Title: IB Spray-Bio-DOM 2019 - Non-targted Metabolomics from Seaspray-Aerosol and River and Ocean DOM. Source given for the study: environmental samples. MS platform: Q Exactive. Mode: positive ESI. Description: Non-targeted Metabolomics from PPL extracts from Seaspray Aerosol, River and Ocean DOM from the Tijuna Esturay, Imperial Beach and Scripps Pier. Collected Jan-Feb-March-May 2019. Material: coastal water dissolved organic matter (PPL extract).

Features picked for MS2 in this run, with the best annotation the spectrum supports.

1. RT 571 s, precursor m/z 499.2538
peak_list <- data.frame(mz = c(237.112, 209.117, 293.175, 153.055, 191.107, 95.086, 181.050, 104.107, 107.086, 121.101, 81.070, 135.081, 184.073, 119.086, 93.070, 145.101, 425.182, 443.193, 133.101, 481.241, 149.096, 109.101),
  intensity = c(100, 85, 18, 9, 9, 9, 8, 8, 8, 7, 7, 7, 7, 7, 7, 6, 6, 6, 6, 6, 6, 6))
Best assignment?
Tentative composition C25H39O10+. Estimated probability 0.80.
Annotated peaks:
81.070 C6H9+
93.070 C7H9+
95.086 C7H11+
107.086 C8H11+
109.101 C8H13+
119.086 C9H11+
121.101 C9H13+
133.101 C10H13+
135.081 C9H11O+
145.101 C11H13+
149.096 C10H13O+
153.055 C8H9O3+
181.050 C9H9O4+
191.107 C12H15O2+
209.117 C12H17O3+
237.112 C13H17O4+
293.175 C17H25O4+
425.182 C21H29O9+ (loss of C4H10O)
443.193 C21H31O10+ (loss of C4H8)

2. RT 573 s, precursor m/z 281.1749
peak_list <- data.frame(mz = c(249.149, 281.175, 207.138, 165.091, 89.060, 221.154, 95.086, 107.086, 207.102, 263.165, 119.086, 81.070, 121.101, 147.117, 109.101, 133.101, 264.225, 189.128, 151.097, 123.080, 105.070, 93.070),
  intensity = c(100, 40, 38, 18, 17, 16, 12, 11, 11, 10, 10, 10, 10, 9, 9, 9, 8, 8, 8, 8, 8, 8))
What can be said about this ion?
C16H25O4+; most likely C16H24O4 as [M+H]+. No structure assigned. Estimated probability 0.72.
Annotated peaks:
81.070 C6H9+
93.070 C7H9+ (loss of C9H16O4)
95.086 C7H11+ (loss of C9H14O4)
105.070 C8H9+ (loss of C8H16O4)
107.086 C8H11+ (loss of C8H14O4)
109.101 C8H13+ (loss of C8H12O4)
119.086 C9H11+ (loss of C7H14O4)
121.101 C9H13+ (loss of C7H12O4)
123.080 C8H11O+ (loss of C8H14O3)
133.101 C10H13+ (loss of C6H12O4)
147.117 C11H15+ (loss of C5H10O4)
151.097 C6H15O4+ (loss of C10H10)
165.091 C10H13O2+ (loss of C6H12O2)
189.128 C13H17O+ (loss of C3H8O3)
207.102 C12H15O3+ (loss of C4H10O)
207.138 C13H19O2+ (loss of C3H6O2)
221.154 C14H21O2+ (loss of C2H4O2)
249.149 C15H21O3+ (loss of CH4O)
263.165 C16H23O3+ (loss of H2O)
281.175 precursor

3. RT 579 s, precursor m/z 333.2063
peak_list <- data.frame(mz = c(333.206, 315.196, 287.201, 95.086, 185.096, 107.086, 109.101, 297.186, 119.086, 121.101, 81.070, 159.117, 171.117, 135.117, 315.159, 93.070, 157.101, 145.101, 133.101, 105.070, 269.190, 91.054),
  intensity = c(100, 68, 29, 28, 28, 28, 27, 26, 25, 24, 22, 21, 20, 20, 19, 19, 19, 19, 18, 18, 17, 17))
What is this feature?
Level 3: related to the [M+H-H2O]+ ion of 12,15-dihydroxy-7-methyl-8-oxabicyclo[11.3.0]hexadeca-2,10-dien-9-one, CC1CCCC=CC2CC(O)CC2C(O)C=CC(=O)O1, with +C4H6O (+70.0419 Da). 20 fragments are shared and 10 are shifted. Ion formula C20H29O4+. Treat the relationship as a lead only.
Annotated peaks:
81.070 C6H9+
91.054 C7H7+
93.070 C7H9+
95.086 C7H11+
105.070 C8H9+
107.086 C8H11+
109.101 C8H13+
119.086 C9H11+
121.101 C9H13+
133.101 C10H13+
135.117 C10H15+ (loss of C10H14O4)
145.101 C11H13+ (loss of C9H16O4)
157.101 C12H13+ (loss of C8H16O4)
159.117 C12H15+ (loss of C8H14O4)
171.117 C13H15+ (loss of C7H14O4)
269.190 C19H25O+ (loss of CH2O2 + H2O)
287.201 C19H27O2+ (loss of CH2O2)
297.186 C20H25O2+ (loss of 2 H2O)
315.196 C20H27O3+ (loss of H2O)
333.206 precursor

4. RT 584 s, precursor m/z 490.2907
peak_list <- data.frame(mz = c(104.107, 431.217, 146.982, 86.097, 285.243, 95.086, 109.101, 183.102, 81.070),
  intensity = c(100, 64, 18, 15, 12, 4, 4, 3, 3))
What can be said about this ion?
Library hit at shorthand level: LPC 14:0 | C22H46NO7P | [M+Na]+. (lysophosphatidylcholine).
Annotated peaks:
86.097 C5H12N+
104.107 C5H14NO+
146.982 C2H5NaO4P+
285.243 C17H33O3+
431.217 C19H37NaO7P+ (loss of C3H9N)

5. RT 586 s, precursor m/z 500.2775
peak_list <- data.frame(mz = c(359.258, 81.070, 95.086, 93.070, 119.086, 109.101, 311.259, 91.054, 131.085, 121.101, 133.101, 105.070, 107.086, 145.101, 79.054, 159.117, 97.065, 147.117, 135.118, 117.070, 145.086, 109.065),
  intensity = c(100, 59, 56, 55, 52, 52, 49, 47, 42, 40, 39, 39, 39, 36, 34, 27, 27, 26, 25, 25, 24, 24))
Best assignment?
[M+H]+ of LPE 20:5, C25H42NO7P (rule-based lipid annotation).
Annotated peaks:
79.054 C6H7+
81.070 C6H9+
91.054 C7H7+
93.070 C7H9+
95.086 C7H11+
97.065 C6H9O+
105.070 C8H9+
107.086 C8H11+
109.065 C7H9O+
109.101 C8H13+
117.070 C9H9+
119.086 C9H11+
121.101 C9H13+
131.085 C10H11+
133.101 C10H13+
135.118 C10H15+
145.086 C7H13O3+
145.101 C11H13+
147.117 C11H15+
159.117 C12H15+
311.259 C19H35O3+ (loss of C6H8NO4P)
359.258 C23H35O3+ (loss of C2H8NO4P)

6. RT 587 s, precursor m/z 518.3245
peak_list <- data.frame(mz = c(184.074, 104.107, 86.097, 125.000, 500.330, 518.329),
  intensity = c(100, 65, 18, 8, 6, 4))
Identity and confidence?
Fragments are those of a lysophosphatidylcholine. Mass fits LPC 18:3, C26H48NO7P, as [M+H]+.
Annotated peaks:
86.097 C5H12N+
104.107 C5H14NO+
125.000 C2H6O4P+
184.074 C5H15NO4P+
518.329 precursor

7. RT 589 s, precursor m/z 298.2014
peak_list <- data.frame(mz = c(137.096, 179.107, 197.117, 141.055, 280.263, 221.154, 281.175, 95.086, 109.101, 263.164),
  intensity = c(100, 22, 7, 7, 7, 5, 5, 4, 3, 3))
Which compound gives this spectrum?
Ion formula C16H28NO4+; adduct and structure open. Estimated probability 1.00.
Annotated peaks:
95.086 C7H11+
137.096 C9H13O+ (loss of C7H15NO3)
141.055 C7H9O3+ (loss of C9H19NO)
179.107 C11H15O2+ (loss of C5H13NO2)
197.117 C11H17O3+ (loss of C5H11NO)
221.154 C14H21O2+ (loss of C2H7NO2)
281.175 C16H25O4+ (loss of NH3)

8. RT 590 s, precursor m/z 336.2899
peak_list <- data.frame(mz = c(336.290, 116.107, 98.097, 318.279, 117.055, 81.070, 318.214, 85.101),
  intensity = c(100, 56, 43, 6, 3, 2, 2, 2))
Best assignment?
C21H38NO2+; most likely C21H37NO2 as [M+H]+. No structure assigned. Estimated probability 0.96.
Annotated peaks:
81.070 C6H9+
98.097 C6H12N+
116.107 C6H14NO+
318.279 C21H36NO+ (loss of H2O)
336.290 precursor

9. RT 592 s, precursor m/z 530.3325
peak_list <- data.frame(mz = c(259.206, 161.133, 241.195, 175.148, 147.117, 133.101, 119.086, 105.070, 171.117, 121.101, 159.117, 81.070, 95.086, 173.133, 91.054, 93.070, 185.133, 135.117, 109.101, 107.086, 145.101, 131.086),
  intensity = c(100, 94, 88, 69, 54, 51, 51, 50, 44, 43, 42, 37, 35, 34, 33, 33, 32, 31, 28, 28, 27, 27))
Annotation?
C27H48NO9+; most likely C27H44O9 as [M+NH4]+. No structure assigned. Estimated probability 0.97.
Annotated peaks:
81.070 C6H9+
91.054 C7H7+
93.070 C7H9+
95.086 C7H11+
105.070 C8H9+
107.086 C8H11+
109.101 C8H13+
119.086 C9H11+
121.101 C9H13+
131.086 C10H11+
133.101 C10H13+
135.117 C10H15+
145.101 C11H13+
147.117 C11H15+
159.117 C12H15+
161.133 C12H17+
171.117 C13H15+
173.133 C13H17+
175.148 C13H19+
185.133 C14H17+
241.195 C18H25+
259.206 C18H27O+

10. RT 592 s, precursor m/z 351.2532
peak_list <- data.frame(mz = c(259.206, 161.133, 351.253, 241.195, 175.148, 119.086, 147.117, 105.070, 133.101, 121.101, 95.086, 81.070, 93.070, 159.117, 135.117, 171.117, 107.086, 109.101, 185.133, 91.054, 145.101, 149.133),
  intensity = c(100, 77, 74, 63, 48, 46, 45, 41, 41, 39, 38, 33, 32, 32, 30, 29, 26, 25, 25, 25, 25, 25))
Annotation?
Ion formula C21H35O4+; adduct and structure open. Estimated probability 1.00.
Annotated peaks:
81.070 C6H9+
91.054 C7H7+
93.070 C7H9+
95.086 C7H11+
105.070 C8H9+
107.086 C8H11+
109.101 C8H13+
119.086 C9H11+
121.101 C9H13+
133.101 C10H13+
135.117 C10H15+
145.101 C11H13+
147.117 C11H15+
149.133 C11H17+
159.117 C12H15+ (loss of C9H20O4)
161.133 C12H17+ (loss of C9H18O4)
171.117 C13H15+ (loss of C8H20O4)
175.148 C13H19+ (loss of C8H16O4)
185.133 C14H17+ (loss of C7H18O4)
241.195 C18H25+ (loss of C3H10O4)
259.206 C18H27O+ (loss of C3H8O3)
351.253 precursor

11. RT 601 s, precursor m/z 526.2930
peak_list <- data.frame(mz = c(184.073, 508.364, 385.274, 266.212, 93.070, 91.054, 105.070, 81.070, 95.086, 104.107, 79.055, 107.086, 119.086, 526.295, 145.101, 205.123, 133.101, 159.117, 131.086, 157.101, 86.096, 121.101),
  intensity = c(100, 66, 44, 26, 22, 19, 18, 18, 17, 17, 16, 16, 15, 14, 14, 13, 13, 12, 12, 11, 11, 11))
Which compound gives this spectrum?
Ion formula C27H45NO7P+; adduct and structure open. Likely class: Glycerophospholipids. Estimated probability 0.99.
Annotated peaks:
79.055 C6H7+
81.070 C6H9+
86.096 C5H12N+
91.054 C7H7+
93.070 C7H9+
95.086 C7H11+
104.107 C5H14NO+
105.070 C8H9+
107.086 C8H11+
119.086 C9H11+
121.101 C9H13+
131.086 C10H11+
133.101 C10H13+
145.101 C11H13+
157.101 C12H13+
159.117 C12H15+
184.073 C5H15NO4P+
205.123 C13H17O2+
266.212 C16H28NO2+
385.274 C25H37O3+ (loss of C2H8NO4P)
526.295 precursor

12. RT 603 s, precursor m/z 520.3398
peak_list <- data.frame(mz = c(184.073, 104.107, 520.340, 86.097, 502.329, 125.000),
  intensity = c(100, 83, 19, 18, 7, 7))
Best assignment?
Level 3: LPC 18:2 | C26H50NO7P | [M+H]+.
Annotated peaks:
86.097 C5H12N+
104.107 C5H14NO+
125.000 C2H6O4P+
184.073 C5H15NO4P+
502.329 C26H49NO6P+ (loss of H2O)
520.340 precursor

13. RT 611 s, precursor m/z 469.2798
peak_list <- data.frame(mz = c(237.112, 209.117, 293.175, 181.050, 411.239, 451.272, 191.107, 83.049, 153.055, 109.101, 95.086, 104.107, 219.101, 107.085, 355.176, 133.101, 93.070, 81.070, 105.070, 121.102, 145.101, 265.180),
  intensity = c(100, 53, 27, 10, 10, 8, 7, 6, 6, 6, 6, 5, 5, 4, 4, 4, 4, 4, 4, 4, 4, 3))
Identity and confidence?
Level 4: C25H41O8+.
Annotated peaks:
81.070 C6H9+
83.049 C5H7O+
93.070 C7H9+
95.086 C7H11+
107.085 C8H11+
109.101 C8H13+
133.101 C10H13+
153.055 C8H9O3+
181.050 C9H9O4+
191.107 C12H15O2+
209.117 C12H17O3+
219.101 C13H15O3+
237.112 C13H17O4+
293.175 C17H25O4+ (loss of C8H16O4)
355.176 C18H27O7+ (loss of C7H14O)
411.239 C22H35O7+ (loss of C3H6O)

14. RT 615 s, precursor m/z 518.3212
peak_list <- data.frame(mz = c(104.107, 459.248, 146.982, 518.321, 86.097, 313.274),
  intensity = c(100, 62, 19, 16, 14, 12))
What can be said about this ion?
Lipid LPC 16:0 (C24H50NO7P, [M+Na]+), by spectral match.
Annotated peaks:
86.097 C5H12N+
104.107 C5H14NO+
146.982 C2H5NaO4P+
313.274 C19H37O3+
459.248 C21H41NaO7P+ (loss of C3H9N)
518.321 precursor

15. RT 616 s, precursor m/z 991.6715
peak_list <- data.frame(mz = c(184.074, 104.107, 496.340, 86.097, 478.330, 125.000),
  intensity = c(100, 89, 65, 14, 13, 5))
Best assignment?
Ion formula C48H101N2O14P2+; adduct and structure open. Likely class: Glycerophospholipids. Estimated probability 0.98.
Annotated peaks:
86.097 C5H12N+
104.107 C5H14NO+
125.000 C2H6O4P+
184.074 C5H15NO4P+
478.330 C24H49NO6P+
496.340 C24H51NO7P+

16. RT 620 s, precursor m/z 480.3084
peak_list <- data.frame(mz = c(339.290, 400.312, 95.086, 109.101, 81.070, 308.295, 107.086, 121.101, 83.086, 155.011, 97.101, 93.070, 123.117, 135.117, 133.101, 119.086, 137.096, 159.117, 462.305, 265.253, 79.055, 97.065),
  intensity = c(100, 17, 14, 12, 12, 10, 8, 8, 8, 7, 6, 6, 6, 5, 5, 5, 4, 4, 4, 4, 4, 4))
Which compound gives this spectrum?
Level 3: LPE 18:1 | C23H46NO7P | [M+H]+. The chain is known only by its carbons and double bonds.
Annotated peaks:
81.070 C6H9+
83.086 C6H11+
93.070 C7H9+
95.086 C7H11+
97.101 C7H13+
107.086 C8H11+
109.101 C8H13+
119.086 C9H11+
121.101 C9H13+
123.117 C9H15+
133.101 C10H13+
135.117 C10H15+
155.011 C3H8O5P+
308.295 C20H38NO+ (loss of C3H9O6P)
339.290 C21H39O3+ (loss of C2H8NO4P)

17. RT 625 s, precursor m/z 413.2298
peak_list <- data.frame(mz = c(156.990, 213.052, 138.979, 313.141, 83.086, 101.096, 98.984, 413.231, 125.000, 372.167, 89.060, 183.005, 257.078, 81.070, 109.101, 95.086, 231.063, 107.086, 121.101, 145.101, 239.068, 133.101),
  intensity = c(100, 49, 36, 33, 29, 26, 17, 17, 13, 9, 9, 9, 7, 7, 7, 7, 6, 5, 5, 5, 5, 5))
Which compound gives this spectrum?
C18H38O8P+; most likely C18H37O8P as [M+H]+. No structure assigned. Estimated probability 0.94.
Chance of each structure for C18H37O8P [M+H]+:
0.17 CCCCOCCOP(=O)(OCCOCCCC)OCC(=O)OCCCC (in silico)
0.83 none of these
Annotated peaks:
81.070 C6H9+
83.086 C6H11+
89.060 C4H9O2+
95.086 C7H11+
98.984 H4O4P+
101.096 C6H13O+
107.086 C8H11+
109.101 C8H13+
121.101 C9H13+
125.000 C2H6O4P+
133.101 C10H13+
138.979 C2H4O5P+
145.101 C11H13+
156.990 C2H6O6P+
183.005 C4H8O6P+
213.052 C6H14O6P+
231.063 C6H16O7P+ (loss of C12H22O)
239.068 C8H16O6P+ (loss of C10H22O2)
257.078 C8H18O7P+ (loss of C10H20O)
313.141 C12H26O7P+ (loss of C6H12O)
413.231 precursor

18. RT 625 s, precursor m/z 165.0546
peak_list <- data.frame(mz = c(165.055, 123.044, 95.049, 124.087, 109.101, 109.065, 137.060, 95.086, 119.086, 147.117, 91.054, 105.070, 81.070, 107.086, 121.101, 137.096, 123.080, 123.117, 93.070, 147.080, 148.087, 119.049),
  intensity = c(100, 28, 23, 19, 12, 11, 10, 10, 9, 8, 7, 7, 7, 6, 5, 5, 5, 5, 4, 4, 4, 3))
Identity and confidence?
Ion formula C9H9O3+; adduct and structure open. Estimated probability 1.00.
Annotated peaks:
81.070 C6H9+ (loss of C3O3)
91.054 C7H7+ (loss of C2H2O3)
93.070 C7H9+ (loss of C2O3)
95.049 C6H7O+ (loss of C3H2O2)
109.065 C7H9O+ (loss of C2O2)
119.049 C8H7O+ (loss of CH2O2)
123.044 C7H7O2+ (loss of C2H2O)
137.060 C8H9O2+ (loss of CO)
165.055 precursor

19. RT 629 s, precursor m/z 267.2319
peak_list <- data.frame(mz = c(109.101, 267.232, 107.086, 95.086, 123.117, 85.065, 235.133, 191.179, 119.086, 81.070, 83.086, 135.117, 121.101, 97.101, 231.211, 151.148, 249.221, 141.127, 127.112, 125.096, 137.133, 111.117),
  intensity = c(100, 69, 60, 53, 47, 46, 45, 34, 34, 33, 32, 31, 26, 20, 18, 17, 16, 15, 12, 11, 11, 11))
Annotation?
C17H31O2+; most likely C17H30O2 as [M+H]+. No structure assigned. Estimated probability 0.79.
Annotated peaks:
81.070 C6H9+ (loss of C11H22O2)
83.086 C6H11+ (loss of C11H20O2)
85.065 C5H9O+ (loss of C12H22O)
95.086 C7H11+ (loss of C10H20O2)
97.101 C7H13+ (loss of C10H18O2)
107.086 C8H11+ (loss of C9H20O2)
109.101 C8H13+ (loss of C9H18O2)
111.117 C8H15+ (loss of C9H16O2)
119.086 C9H11+ (loss of C8H20O2)
121.101 C9H13+ (loss of C8H18O2)
123.117 C9H15+ (loss of C8H16O2)
125.096 C8H13O+ (loss of C9H18O)
127.112 C8H15O+ (loss of C9H16O)
135.117 C10H15+ (loss of C7H16O2)
137.133 C10H17+ (loss of C7H14O2)
141.127 C9H17O+ (loss of C8H14O)
151.148 C11H19+ (loss of C6H12O2)
191.179 C14H23+ (loss of C3H8O2)
231.211 C17H27+ (loss of 2 H2O)
249.221 C17H29O+ (loss of H2O)
267.232 precursor

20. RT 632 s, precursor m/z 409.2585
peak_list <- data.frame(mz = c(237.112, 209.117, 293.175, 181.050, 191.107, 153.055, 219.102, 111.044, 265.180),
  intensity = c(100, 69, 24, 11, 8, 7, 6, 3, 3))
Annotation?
Tentative composition C23H37O6+. Estimated probability 0.85.
Annotated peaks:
153.055 C8H9O3+
181.050 C9H9O4+
191.107 C12H15O2+
209.117 C12H17O3+
219.102 C13H15O3+ (loss of C10H22O3)
237.112 C13H17O4+ (loss of C10H20O2)
293.175 C17H25O4+ (loss of C6H12O2)
